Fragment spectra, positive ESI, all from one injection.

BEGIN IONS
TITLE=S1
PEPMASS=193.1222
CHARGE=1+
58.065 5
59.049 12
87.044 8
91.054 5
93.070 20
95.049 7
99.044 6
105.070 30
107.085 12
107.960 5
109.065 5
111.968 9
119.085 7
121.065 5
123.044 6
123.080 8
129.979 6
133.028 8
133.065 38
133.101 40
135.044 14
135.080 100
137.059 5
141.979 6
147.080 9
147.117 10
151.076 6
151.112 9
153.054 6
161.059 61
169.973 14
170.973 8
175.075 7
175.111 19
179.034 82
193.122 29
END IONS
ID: The ion is C12H17O2+. Confidence 0.99. It comes off at 134 s.
Peak assignments: 59.049 = C3H7O+ | 87.044 = C4H7O2+ | 91.054 = C7H7+ | 93.070 = C7H9+ | 95.049 = C6H7O+ | 99.044 = C5H7O2+ | 105.070 = C8H9+ | 107.085 = C8H11+ | 109.065 = C7H9O+ | 119.085 = C9H11+ | 121.065 = C8H9O+ | 123.044 = C7H7O2+ | 123.080 = C8H11O+ | 133.065 = C9H9O+ | 133.101 = C10H13+ | 135.044 = C8H7O2+ | 135.080 = C9H11O+ | 137.059 = C8H9O2+ | 147.080 = C10H11O+ | 147.117 = C11H15+ | 151.076 = C9H11O2+ | 151.112 = C10H15O+ | 175.111 = C12H15O+ | 193.122 = C12H17O2+ precursor

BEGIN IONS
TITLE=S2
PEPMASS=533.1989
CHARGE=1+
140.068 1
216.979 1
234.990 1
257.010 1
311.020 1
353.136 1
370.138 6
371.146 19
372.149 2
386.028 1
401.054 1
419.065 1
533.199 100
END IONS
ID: Ion C25H34NaO11+, likely [M+Na]+ of C25H34O11; structure open. Confidence 0.99. It comes off at 140 s.
Peak assignments: 370.138 = C19H23NaO6+• | 371.146 = C19H24NaO6+ | 533.199 = C25H34NaO11+ precursor

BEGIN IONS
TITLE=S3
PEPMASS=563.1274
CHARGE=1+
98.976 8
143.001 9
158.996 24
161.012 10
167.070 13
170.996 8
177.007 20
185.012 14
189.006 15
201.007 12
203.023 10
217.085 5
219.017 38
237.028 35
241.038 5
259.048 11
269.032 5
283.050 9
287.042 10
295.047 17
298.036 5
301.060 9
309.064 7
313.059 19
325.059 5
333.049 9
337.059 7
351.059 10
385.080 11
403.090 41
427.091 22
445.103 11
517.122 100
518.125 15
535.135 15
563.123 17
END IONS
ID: No annotation. It comes off at 141 s.

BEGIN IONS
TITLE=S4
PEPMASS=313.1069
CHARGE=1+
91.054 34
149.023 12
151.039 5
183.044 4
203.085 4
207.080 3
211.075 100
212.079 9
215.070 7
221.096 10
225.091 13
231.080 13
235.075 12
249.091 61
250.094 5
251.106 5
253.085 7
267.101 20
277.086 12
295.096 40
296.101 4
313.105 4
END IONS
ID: The ion is C18H17O5+. Confidence 1.00. It comes off at 149 s.
Peak assignments: 91.054 = C7H7+ | 149.023 = C8H5O3+ | 151.039 = C8H7O3+ | 183.044 = C12H7O2+ | 211.075 = C14H11O2+ | 215.070 = C13H11O3+ | 221.096 = C16H13O+ | 225.091 = C15H13O2+ | 231.080 = C17H11O+ | 235.075 = C16H11O2+ | 249.091 = C17H13O2+ | 251.106 = C17H15O2+ | 253.085 = C16H13O3+ | 267.101 = C17H15O3+ | 277.086 = C18H13O3+ | 295.096 = C18H15O4+ | 313.105 = C18H17O5+ precursor

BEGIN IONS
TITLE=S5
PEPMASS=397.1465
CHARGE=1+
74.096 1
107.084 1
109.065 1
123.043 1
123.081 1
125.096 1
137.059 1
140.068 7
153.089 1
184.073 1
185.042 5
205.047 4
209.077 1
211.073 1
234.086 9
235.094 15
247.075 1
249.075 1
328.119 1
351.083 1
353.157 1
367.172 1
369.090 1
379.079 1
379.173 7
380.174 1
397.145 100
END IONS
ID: Ion C17H26NaO9+, likely [M+Na]+ of C17H26O9; structure open. Confidence 0.96. It comes off at 150 s.
Peak assignments: 107.084 = C8H11+ | 109.065 = C7H9O+ | 123.043 = C7H7O2+ | 123.081 = C8H11O+ | 125.096 = C8H13O+ | 137.059 = C8H9O2+ | 153.089 = C7H14NaO2+ | 185.042 = C6H10NaO5+ | 205.047 = C9H10NaO4+ | 209.077 = C9H14NaO4+ | 234.086 = C11H15NaO4+• | 235.094 = C11H16NaO4+ | 353.157 = C16H26NaO7+ | 397.145 = C17H26NaO9+ precursor

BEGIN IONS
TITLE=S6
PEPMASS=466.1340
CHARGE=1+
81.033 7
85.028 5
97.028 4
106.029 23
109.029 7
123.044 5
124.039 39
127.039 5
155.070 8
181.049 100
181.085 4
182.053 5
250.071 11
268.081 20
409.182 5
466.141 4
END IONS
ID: The ion is C21H24NO11+. Likely class: Tannins. Confidence 1.00. It comes off at 153 s.
Peak assignments: 81.033 = C5H5O+ | 85.028 = C4H5O2+ | 106.029 = C6H4NO+ | 109.029 = C6H5O2+ | 123.044 = C7H7O2+ | 124.039 = C6H6NO2+ | 127.039 = C6H7O3+ | 155.070 = C8H11O3+ | 181.049 = C9H9O4+ | 250.071 = C12H12NO5+ | 268.081 = C12H14NO6+

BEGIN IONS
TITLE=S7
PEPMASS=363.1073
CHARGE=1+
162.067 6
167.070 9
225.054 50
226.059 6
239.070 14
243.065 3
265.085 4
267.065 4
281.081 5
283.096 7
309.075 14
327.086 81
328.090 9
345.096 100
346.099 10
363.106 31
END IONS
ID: Ion C18H19O8+, likely [M+H]+ of C18H18O8; structure open. Confidence 0.95. It comes off at 155 s.
Peak assignments: 167.070 = C9H11O3+ | 225.054 = C14H9O3+ | 239.070 = C15H11O3+ | 265.085 = C17H13O3+ | 267.065 = C16H11O4+ | 281.081 = C17H13O4+ | 283.096 = C17H15O4+ | 309.075 = C18H13O5+ | 327.086 = C18H15O6+ | 345.096 = C18H17O7+ | 363.106 = C18H19O8+ precursor

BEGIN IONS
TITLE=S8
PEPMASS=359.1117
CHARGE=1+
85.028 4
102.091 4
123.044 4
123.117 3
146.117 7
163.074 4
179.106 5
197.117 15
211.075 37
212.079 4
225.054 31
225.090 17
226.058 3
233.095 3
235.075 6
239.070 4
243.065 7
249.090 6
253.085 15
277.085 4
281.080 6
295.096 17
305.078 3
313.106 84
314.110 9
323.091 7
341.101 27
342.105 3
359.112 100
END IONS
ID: The ion is C19H19O7+. Confidence 0.99. It comes off at 160 s.
Peak assignments: 85.028 = C4H5O2+ | 123.044 = C7H7O2+ | 163.074 = C10H11O2+ | 179.106 = C11H15O2+ | 211.075 = C14H11O2+ | 225.054 = C14H9O3+ | 225.090 = C15H13O2+ | 235.075 = C16H11O2+ | 239.070 = C15H11O3+ | 243.065 = C14H11O4+ | 249.090 = C17H13O2+ | 253.085 = C16H13O3+ | 277.085 = C18H13O3+ | 281.080 = C17H13O4+ | 295.096 = C18H15O4+ | 313.106 = C18H17O5+ | 323.091 = C19H15O5+ | 341.101 = C19H17O6+ | 359.112 = C19H19O7+ precursor

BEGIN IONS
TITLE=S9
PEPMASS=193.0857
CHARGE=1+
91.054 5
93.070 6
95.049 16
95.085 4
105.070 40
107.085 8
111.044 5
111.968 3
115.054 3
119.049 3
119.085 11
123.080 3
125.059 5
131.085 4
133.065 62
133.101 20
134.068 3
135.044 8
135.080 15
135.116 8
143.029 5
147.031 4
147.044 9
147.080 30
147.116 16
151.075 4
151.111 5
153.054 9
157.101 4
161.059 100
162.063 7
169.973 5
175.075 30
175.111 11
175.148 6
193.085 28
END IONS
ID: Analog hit: Vanylglycol | COc1cc(C(O)CO)ccc1O | [M+H-H2O]+ | delta +26.0157 | +C2H2. Ion formula C11H13O3+. The formula is firmer than the structure. It comes off at 168 s.
Peak assignments: 91.054 = C7H7+ | 93.070 = C7H9+ | 95.049 = C6H7O+ | 105.070 = C8H9+ | 107.085 = C8H11+ | 111.044 = C6H7O2+ | 119.049 = C8H7O+ | 119.085 = C9H11+ | 123.080 = C8H11O+ | 125.059 = C7H9O2+ | 133.065 = C9H9O+ | 135.044 = C8H7O2+ | 135.080 = C9H11O+ | 147.080 = C10H11O+ | 151.075 = C9H11O2+ | 153.054 = C8H9O3+ | 161.059 = C10H9O2+ | 175.075 = C11H11O2+ | 193.085 = C11H13O3+ precursor

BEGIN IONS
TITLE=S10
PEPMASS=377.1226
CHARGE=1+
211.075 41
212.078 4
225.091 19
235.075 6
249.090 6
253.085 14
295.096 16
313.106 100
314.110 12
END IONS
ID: Ion C19H21O8+, likely [M+H]+ of C19H20O8; structure open. Confidence 0.74. It comes off at 168 s.
Peak assignments: 211.075 = C14H11O2+ | 225.091 = C15H13O2+ | 235.075 = C16H11O2+ | 249.090 = C17H13O2+ | 253.085 = C16H13O3+ | 295.096 = C18H15O4+ | 313.106 = C18H17O5+

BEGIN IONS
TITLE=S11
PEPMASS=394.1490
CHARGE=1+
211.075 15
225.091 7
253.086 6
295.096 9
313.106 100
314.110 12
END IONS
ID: Ion C19H24NO8+, likely [M+NH4]+ of C19H20O8; structure open. Confidence 0.92. It comes off at 169 s.
Peak assignments: 211.075 = C14H11O2+ | 225.091 = C15H13O2+ | 253.086 = C16H13O3+ | 295.096 = C18H15O4+ | 313.106 = C18H17O5+

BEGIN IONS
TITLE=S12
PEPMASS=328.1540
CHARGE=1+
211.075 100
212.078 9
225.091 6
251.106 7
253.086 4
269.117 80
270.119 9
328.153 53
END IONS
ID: The ion is C19H22NO4+. Confidence 1.00. It comes off at 169 s.
Peak assignments: 211.075 = C14H11O2+ | 225.091 = C15H13O2+ | 251.106 = C17H15O2+ | 269.117 = C17H17O3+ | 328.153 = C19H22NO4+ precursor

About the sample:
Instrument: Q Exactive
Run type: blank
Method: C18 positive ESI Q Exactive Plus
Title: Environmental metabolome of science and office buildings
Keywords: built environment
MassIVE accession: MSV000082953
